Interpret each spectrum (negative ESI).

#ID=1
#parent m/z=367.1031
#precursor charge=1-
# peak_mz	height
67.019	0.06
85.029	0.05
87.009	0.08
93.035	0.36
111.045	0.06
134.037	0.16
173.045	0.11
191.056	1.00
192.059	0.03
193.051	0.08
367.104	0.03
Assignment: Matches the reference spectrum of 3-O-Feruloylquinic acid. Formula C17H20O9, ion [M-H]-, structure c1cc(O)c(OC)cc1C=CC(=O)OC1CC(O)(C(=O)O)CC(O)C1O. A positional isomer or stereoisomer could give the same spectrum. Compound class: Organic oxygen compounds > Organooxygen compounds. CE 27.5.
Assigned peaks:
- 367.104 precursor
- 193.051 C10H9O4-
- 191.056 C7H11O6- quinate
- 173.045 C7H9O5-
- 134.037 C8H6O2-•
- 111.045 C6H7O2-
- 93.035 C6H5O-
- 87.009 C3H3O3-
- 85.029 C4H5O2-
- 67.019 C4H3O-

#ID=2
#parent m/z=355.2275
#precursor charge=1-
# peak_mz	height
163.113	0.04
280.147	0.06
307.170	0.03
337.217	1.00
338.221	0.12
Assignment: Likely formula C23H32O3 ([M-H]-, ion C23H31O3-). Class: Benzene and substituted derivatives. (p = 0.99). CE 27.5.
Possible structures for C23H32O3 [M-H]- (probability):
- 0.15 Cc1cc(O)c(C(C)(C)C)cc1C(O)c1cc(C(C)(C)C)c(O)cc1C (in silico)
- 0.03 Cc1cc(C(O)c2cc(C)c(O)c(C(C)(C)C)c2)cc(C(C)(C)C)c1O (in silico)
- 0.82 none of these
Assigned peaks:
- 337.217 C23H29O2- loss of H2O

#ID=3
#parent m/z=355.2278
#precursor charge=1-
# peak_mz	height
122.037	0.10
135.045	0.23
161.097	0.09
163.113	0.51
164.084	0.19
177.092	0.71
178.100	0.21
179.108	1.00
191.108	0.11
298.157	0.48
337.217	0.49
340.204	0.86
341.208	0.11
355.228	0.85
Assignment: Likely formula C23H32O3 ([M-H]-, ion C23H31O3-). (p = 0.99). CE 27.5.
Assigned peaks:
- 355.228 precursor
- 340.204 C22H28O3-•
- 337.217 C23H29O2- loss of H2O
- 298.157 C19H22O3-•
- 191.108 C12H15O2-
- 179.108 C11H15O2-
- 178.100 C11H14O2-•
- 177.092 C11H13O2-
- 164.084 C10H12O2-•
- 163.113 C11H15O-
- 161.097 C11H13O-
- 135.045 C8H7O2-
- 122.037 C7H6O2-•

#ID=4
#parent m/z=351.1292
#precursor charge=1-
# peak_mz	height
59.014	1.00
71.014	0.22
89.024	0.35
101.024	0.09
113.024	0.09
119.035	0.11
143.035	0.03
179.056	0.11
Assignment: Likely formula C14H24O10 ([M-H]-, ion C14H23O10-). (p = 0.93). CE 27.5.
Assigned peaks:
- 179.056 C6H11O6-
- 119.035 C4H7O4-
- 113.024 C5H5O3-
- 101.024 C4H5O3-
- 89.024 C3H5O3-
- 71.014 C3H3O2-
- 59.014 C2H3O2-

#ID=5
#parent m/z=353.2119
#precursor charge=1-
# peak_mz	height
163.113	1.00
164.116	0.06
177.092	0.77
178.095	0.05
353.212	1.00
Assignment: Likely formula C23H30O3 ([M-H]-, ion C23H29O3-). Class: Benzene and substituted derivatives. (p = 1.00). CE 27.5.
Possible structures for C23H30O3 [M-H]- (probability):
- 0.10 Cc1cc(Cc2cc(C)cc(C(C)(C)C=O)c2O)c(O)c(C(C)(C)C)c1 (in silico)
- 0.09 Cc1cc(C(C)(C)C)cc(Cc2cc(C(C)(C)C)cc(C=O)c2O)c1O
- 0.04 Cc1cc(Cc2cc(C=O)cc(C(C)(C)C)c2O)c(O)c(C(C)(C)C)c1 (in silico)
- 0.03 bis(3-tert-butyl-2-hydroxy-5-methylphenyl)methanone, Cc1cc(C(=O)c2cc(C)cc(C(C)(C)C)c2O)c(O)c(C(C)(C)C)c1
- 0.74 none of these
Assigned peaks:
- 353.212 precursor
- 177.092 C11H13O2-
- 163.113 C11H15O-

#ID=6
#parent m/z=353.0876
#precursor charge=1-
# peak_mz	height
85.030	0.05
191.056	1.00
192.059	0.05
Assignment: C16H18O9, seen as [M-H]-. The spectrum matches Chlorogenic Acid, O=C(C=Cc1ccc(O)c(O)c1)OC1CC(O)(C(=O)O)CC(O)C1O (MSI level 2). The isomer 1-Caffeoylquinic acid (O=C(C=Cc1ccc(O)c(O)c1)OC1(C(=O)O)CC(O)C(O)C(O)C1) fits about as well. Class: Organic oxygen compounds > Organooxygen compounds. CE 27.5.
Assigned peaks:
- 191.056 C7H11O6-
- 85.030 C4H5O2-

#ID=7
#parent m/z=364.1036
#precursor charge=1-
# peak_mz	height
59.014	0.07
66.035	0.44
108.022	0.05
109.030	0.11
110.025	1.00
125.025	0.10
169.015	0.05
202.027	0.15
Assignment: Ion formula probably C17H18NO8-. (p = 0.80). CE 27.5.
Assigned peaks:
- 202.027 C11H6O4-•
- 169.015 C7H5O5-
- 125.025 C6H5O3-
- 110.025 C5H4NO2-
- 109.030 C6H5O2-
- 66.035 C4H4N-
- 59.014 C2H3O2-

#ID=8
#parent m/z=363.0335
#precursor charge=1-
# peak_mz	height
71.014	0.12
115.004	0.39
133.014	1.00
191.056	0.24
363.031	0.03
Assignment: Formula only (level 4): ion C9H16O13P-; adduct uncertain. CE 27.5.
Assigned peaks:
- 363.031 precursor
- 191.056 C7H11O6-
- 133.014 C4H5O5-
- 115.004 C4H3O4-
- 71.014 C3H3O2-

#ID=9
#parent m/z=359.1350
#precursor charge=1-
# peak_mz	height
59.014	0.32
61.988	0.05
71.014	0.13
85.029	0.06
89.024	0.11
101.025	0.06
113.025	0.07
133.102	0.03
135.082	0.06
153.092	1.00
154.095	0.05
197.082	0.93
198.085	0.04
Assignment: Likely formula C16H24O9 ([M-H]-, ion C16H23O9-). (p = 0.99). CE 27.5.
Assigned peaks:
- 197.082 C10H13O4-
- 153.092 C9H13O2-
- 135.082 C9H11O-
- 113.025 C5H5O3-
- 101.025 C4H5O3-
- 89.024 C3H5O3-
- 85.029 C4H5O2-
- 71.014 C3H3O2-
- 59.014 C2H3O2-

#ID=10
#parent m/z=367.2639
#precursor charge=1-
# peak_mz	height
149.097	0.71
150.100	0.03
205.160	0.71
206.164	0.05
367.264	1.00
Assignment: Likely formula C25H36O2 ([M-H]-, ion C25H35O2-). Class: Benzene and substituted derivatives. (p = 1.00). CE 27.5.
Possible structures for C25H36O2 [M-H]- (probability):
- 0.18 CC(C)(C)CC(C)(C)c1ccc(O)c(Cc2cc(C(C)(C)C)ccc2O)c1 (in silico)
- 0.04 CC(C)(C)c1cc(Cc2cccc(C(C)(C)C)c2O)c(O)c(C(C)(C)C)c1
- 0.03 CC(C)(C)c1ccc(O)c(Cc2cc(C(C)(C)C)cc(C(C)(C)C)c2O)c1 (in silico)
- 0.75 none of these
Assigned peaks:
- 367.264 precursor
- 205.160 C14H21O-
- 149.097 C10H13O-

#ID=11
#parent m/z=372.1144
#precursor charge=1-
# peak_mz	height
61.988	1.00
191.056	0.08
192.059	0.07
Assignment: The ion is best explained as C12H22NO12-. CE 27.5.
Assigned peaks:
- 191.056 C7H11O6-

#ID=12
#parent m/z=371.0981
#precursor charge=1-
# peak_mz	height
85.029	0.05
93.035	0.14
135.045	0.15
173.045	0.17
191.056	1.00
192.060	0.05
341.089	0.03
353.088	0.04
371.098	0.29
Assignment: Likely formula C16H20O10 ([M-H]-, ion C16H19O10-). Class: Organooxygen compounds. (p = 0.90). CE 27.5.
Possible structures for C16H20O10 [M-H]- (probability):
- 0.25 O=C(CC(O)c1ccc(O)c(O)c1)OC1CC(O)(C(=O)O)CC(O)C1O
- 0.03 O=C(O)C(Cc1ccc(O)c(O)c1)OC1CC(O)(C(=O)O)CC(O)C1O
- 0.72 none of these
Assigned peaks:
- 371.098 precursor
- 191.056 C7H11O6-
- 173.045 C7H9O5-
- 135.045 C8H7O2-
- 93.035 C6H5O-
- 85.029 C4H5O2-

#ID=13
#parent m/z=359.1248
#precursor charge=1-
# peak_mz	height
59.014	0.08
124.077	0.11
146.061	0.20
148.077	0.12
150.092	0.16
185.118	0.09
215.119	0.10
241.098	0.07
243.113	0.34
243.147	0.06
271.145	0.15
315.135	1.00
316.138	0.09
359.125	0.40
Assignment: Likely formula C18H20N2O6 ([M-H]-, ion C18H19N2O6-). Class: Tetrapyrroles and derivatives. (p = 0.97). CE 27.5.
Possible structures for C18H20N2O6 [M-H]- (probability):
- 0.12 CC1=C(CCC(=O)O)C(=Cc2[nH]c(C=O)c(C)c2CCC(=O)O)NC1=O (in silico)
- 0.88 none of these
Assigned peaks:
- 359.125 precursor
- 315.135 C17H19N2O4- loss of CO2
- 271.145 C16H19N2O2- loss of C2O4
- 243.113 C14H15N2O2-
- 241.098 C14H13N2O2-
- 215.119 C13H15N2O-
- 150.092 C9H12NO-
- 148.077 C9H10NO-
- 146.061 C9H8NO-
- 124.077 C7H10NO-
- 59.014 C2H3O2-

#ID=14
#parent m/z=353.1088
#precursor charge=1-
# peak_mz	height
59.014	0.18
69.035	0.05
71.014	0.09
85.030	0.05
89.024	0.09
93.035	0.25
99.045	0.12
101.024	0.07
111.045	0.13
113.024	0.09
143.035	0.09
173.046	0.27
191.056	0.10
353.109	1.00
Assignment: Likely formula C13H22O11 ([M-H]-, ion C13H21O11-). Class: Organooxygen compounds. (p = 0.99). CE 27.5.
Possible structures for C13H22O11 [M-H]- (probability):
- 0.08 O=C(O)C1(O)CC(O)C(OC2OC(CO)C(O)C(O)C2O)C(O)C1 (in silico)
- 0.05 O=C(O)C1(OC2OC(CO)C(O)C(O)C2O)CC(O)C(O)C(O)C1 (in silico)
- 0.03 O=C(O)C1(O)CC(O)C(O)C(OC2OC(CO)C(O)C(O)C2O)C1 (in silico)
- 0.84 none of these
Assigned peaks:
- 353.109 precursor
- 191.056 C7H11O6-
- 173.046 C7H9O5-
- 143.035 C6H7O4-
- 113.024 C5H5O3-
- 111.045 C6H7O2-
- 101.024 C4H5O3-
- 99.045 C5H7O2-
- 93.035 C6H5O-
- 89.024 C3H5O3-
- 85.030 C4H5O2-
- 71.014 C3H3O2-
- 69.035 C4H5O-
- 59.014 C2H3O2-

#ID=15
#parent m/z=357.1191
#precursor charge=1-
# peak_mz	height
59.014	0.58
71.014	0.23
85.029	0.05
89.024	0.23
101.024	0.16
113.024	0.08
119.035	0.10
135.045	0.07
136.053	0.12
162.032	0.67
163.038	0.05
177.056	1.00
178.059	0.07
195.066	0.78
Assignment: Likely formula C16H22O9 ([M-H]-, ion C16H21O9-). (p = 0.98). CE 27.5.
Assigned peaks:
- 195.066 C10H11O4-
- 177.056 C10H9O3-
- 162.032 C9H6O3-•
- 136.053 C8H8O2-•
- 135.045 C8H7O2-
- 119.035 C4H7O4-
- 113.024 C5H5O3-
- 101.024 C4H5O3-
- 89.024 C3H5O3-
- 85.029 C4H5O2-
- 71.014 C3H3O2-
- 59.014 C2H3O2-

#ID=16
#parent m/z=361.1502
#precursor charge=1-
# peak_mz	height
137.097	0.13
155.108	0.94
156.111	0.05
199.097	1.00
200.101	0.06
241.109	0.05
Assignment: Ion formula C16H25O9-; adduct and structure open. (p = 1.00). CE 27.5.
Assigned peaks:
- 241.109 C12H17O5-
- 199.097 C10H15O4-
- 155.108 C9H15O2-
- 137.097 C9H13O-

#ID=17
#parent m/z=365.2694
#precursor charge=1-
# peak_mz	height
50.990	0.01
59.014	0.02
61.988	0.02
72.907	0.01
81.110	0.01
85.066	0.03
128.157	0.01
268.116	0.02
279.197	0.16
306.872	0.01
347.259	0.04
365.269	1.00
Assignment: Ion formula C22H37O4-; adduct and structure open. (p = 1.00). CE 27.5.
Assigned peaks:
- 365.269 precursor
- 347.259 C22H35O3- loss of H2O
- 279.197 C17H27O3- loss of C5H10O
- 85.066 C5H9O-
- 59.014 C2H3O2-

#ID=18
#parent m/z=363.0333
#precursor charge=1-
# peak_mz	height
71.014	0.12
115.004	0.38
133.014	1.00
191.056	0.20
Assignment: Formula only (level 4): ion C9H16O13P-; adduct uncertain. CE 27.5.
Assigned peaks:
- 191.056 C7H11O6-
- 133.014 C4H5O5-
- 115.004 C4H3O4-
- 71.014 C3H3O2-

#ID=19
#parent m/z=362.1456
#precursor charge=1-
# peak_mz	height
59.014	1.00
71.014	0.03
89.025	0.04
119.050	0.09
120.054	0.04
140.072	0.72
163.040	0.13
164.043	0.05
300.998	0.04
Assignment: Ion formula C15H24NO9-; adduct and structure open. (p = 0.95). CE 27.5.
Assigned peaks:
- 163.040 C9H7O3-
- 140.072 C7H10NO2-
- 119.050 C8H7O-
- 59.014 C2H3O2-

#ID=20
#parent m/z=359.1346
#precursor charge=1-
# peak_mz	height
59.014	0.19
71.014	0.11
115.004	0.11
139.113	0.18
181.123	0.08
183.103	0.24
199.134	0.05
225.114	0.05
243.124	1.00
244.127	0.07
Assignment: Likely formula C16H24O9 ([M-H]-, ion C16H23O9-). (p = 0.99). CE 27.5.
Assigned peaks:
- 243.124 C12H19O5-
- 225.114 C12H17O4-
- 199.134 C11H19O3-
- 183.103 C10H15O3-
- 181.123 C11H17O2-
- 139.113 C9H15O-
- 115.004 C4H3O4-
- 71.014 C3H3O2-
- 59.014 C2H3O2-

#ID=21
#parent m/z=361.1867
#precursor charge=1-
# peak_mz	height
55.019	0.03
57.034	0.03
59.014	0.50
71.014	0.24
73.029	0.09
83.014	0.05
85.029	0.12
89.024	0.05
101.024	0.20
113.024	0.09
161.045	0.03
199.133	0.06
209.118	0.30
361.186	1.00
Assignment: Ion formula C17H29O8-; adduct and structure open. (p = 1.00). CE 27.5.
Assigned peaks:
- 361.186 precursor
- 209.118 C12H17O3-
- 199.133 C11H19O3-
- 161.045 C6H9O5-
- 113.024 C5H5O3-
- 101.024 C4H5O3-
- 89.024 C3H5O3-
- 85.029 C4H5O2-
- 83.014 C4H3O2-
- 73.029 C3H5O2-
- 71.014 C3H3O2-
- 59.014 C2H3O2-
- 57.034 C3H5O-
- 55.019 C3H3O-

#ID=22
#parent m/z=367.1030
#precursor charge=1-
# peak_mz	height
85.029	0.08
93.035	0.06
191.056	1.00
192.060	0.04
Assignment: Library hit: 3-O-Feruloylquinic acid; C17H20O9; [M-H]-; COc1cc(C=CC(=O)OC2CC(O)(C(=O)O)CC(O)C2O)ccc1O. Ambiguous: 4-Feruloylquinic acid (COc1cc(C=CC(=O)OC2C(O)CC(O)(C(=O)O)CC2O)ccc1O) fits too. Compound class: Organooxygen compounds. CE 27.5.
Assigned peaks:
- 191.056 C7H11O6-
- 93.035 C6H5O-
- 85.029 C4H5O2-

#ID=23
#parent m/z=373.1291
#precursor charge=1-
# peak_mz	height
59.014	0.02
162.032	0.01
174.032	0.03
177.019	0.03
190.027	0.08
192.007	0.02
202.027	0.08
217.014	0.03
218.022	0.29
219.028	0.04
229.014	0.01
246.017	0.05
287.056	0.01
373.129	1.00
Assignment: Likely formula C20H22O7 ([M-H]-, ion C20H21O7-). (p = 0.98). CE 27.5.
Assigned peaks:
- 373.129 precursor
- 287.056 C15H11O6- loss of C5H10O
- 218.022 C11H6O5-•
- 202.027 C11H6O4-•
- 190.027 C10H6O4-•
- 177.019 C9H5O4-
- 59.014 C2H3O2-

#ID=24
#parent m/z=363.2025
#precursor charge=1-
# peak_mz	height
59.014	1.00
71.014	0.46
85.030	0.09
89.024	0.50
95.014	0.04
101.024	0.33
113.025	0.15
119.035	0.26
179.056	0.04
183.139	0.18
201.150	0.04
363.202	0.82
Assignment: Ion formula C17H31O8-; adduct and structure open. Class: Fatty Acyls. (p = 1.00). CE 27.5.
Assigned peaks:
- 363.202 precursor
- 183.139 C11H19O2-
- 119.035 C4H7O4-
- 113.025 C5H5O3-
- 101.024 C4H5O3-
- 95.014 C5H3O2-
- 89.024 C3H5O3-
- 85.030 C4H5O2-
- 71.014 C3H3O2-
- 59.014 C2H3O2-

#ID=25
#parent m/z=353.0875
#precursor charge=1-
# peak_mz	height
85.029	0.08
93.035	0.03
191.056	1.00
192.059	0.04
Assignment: Chlorogenic Acid, C16H18O9, [M-H]-, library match (level 2). SMILES O=C(C=Cc1ccc(O)c(O)c1)OC1CC(O)(C(=O)O)CC(O)C1O Alternative with the same formula: 1-Caffeoylquinic acid (O=C(C=Cc1ccc(O)c(O)c1)OC1(C(=O)O)CC(O)C(O)C(O)C1). Compound class: Organic oxygen compounds > Organooxygen compounds. CE 27.5.
Assigned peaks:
- 191.056 C7H11O6-
- 93.035 C6H5O-
- 85.029 C4H5O2-

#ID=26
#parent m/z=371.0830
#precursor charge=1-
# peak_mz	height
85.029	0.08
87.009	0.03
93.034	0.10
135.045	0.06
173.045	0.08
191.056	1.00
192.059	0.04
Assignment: Precursor ion composition C12H19O13-; no structure assigned. CE 27.5.
Assigned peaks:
- 191.056 C7H11O6-
- 173.045 C7H9O5-
- 135.045 C8H7O2-
- 93.034 C6H5O-
- 85.029 C4H5O2-

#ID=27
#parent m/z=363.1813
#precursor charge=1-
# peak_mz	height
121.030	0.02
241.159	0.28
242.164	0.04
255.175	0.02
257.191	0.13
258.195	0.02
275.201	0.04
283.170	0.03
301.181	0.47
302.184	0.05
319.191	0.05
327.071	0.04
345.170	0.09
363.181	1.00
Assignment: Level 3: related to the [M-H]- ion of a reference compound, C=C1CC2(C(=O)O)CC1CCC2C1(C)CCCC2(C)C(=O)OC(O)C21, with +O (+15.9949 Da). Formula C20H28O6, [M-H]-. The scaffold is a hypothesis. CE 27.5.
Assigned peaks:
- 363.181 precursor
- 345.170 C20H25O5- loss of H2O
- 319.191 C19H27O4- loss of CO2
- 301.181 C19H25O3- loss of CH2O3
- 283.170 C19H23O2- loss of CH4O4
- 275.201 C18H27O2- loss of C2O4
- 257.191 C18H25O-
- 255.175 C18H23O-
- 241.159 C17H21O-

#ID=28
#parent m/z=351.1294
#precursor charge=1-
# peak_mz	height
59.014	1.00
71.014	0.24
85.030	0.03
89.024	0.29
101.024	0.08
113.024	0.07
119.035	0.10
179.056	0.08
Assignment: Likely formula C14H24O10 ([M-H]-, ion C14H23O10-). (p = 0.93). CE 27.5.
Assigned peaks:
- 179.056 C6H11O6-
- 119.035 C4H7O4-
- 113.024 C5H5O3-
- 101.024 C4H5O3-
- 89.024 C3H5O3-
- 71.014 C3H3O2-
- 59.014 C2H3O2-

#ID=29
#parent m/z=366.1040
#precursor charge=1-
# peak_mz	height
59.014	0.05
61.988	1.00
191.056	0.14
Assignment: The ion is best explained as C13H20NO11-. CE 27.5.
Assigned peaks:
- 191.056 C7H11O6-
- 59.014 C2H3O2-

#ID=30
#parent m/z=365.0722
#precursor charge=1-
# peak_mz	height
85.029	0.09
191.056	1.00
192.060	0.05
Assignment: Best formula C13H18O12 as [M-H]-; not identified further. CE 27.5.
Assigned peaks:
- 191.056 C7H11O6-
- 85.029 C4H5O2-

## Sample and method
Species named by the depositors: Bergenia purpurascens
Instrument: Q Exactive
Data set: Reference metabolome of Bergenia purpurascens, several tissues, redundant spectra removed
